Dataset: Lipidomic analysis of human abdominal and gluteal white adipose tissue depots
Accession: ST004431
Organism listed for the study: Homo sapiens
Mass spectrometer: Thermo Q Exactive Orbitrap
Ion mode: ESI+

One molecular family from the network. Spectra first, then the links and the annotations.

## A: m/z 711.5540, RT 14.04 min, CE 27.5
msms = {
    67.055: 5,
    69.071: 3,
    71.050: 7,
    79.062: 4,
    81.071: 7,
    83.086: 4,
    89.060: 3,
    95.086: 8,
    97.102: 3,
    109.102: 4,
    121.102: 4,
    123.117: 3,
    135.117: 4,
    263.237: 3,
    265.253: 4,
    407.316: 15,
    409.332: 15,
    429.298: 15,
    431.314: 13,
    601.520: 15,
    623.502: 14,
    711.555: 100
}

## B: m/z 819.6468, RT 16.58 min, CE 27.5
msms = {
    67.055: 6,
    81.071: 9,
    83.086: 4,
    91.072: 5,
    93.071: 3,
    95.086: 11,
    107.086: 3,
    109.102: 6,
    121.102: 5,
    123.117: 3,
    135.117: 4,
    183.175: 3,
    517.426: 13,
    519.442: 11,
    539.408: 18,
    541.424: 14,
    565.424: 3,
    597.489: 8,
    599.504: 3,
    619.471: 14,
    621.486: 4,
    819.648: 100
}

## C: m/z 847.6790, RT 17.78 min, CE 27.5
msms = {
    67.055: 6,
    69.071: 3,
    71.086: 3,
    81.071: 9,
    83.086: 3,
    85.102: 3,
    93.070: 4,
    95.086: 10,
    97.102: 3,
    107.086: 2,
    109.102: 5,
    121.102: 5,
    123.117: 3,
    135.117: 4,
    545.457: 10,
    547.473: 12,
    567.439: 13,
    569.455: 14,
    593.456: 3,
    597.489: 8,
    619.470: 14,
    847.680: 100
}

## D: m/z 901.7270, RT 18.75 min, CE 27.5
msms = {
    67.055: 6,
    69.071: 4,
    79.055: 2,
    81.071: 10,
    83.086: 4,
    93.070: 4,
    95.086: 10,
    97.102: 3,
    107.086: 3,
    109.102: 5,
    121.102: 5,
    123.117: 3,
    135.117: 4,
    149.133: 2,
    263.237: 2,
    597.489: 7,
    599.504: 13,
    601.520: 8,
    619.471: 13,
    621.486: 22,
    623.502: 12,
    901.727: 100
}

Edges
C vs B: delta m/z 28.032, +C2H4
D vs B: delta m/z 82.080, +C6H10
D vs A: delta m/z 190.173, +C14H22

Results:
B: Tentative composition C51H88NaO6+.
C: C53H92NaO6+; most likely C53H92O6 as [M+Na]+. No structure assigned. Class: Glycerolipids.
D: C57H98NaO6+; most likely C57H98O6 as [M+Na]+. No structure assigned. Class: Glycerolipids.
A: Tentative composition C43H76NaO6+.
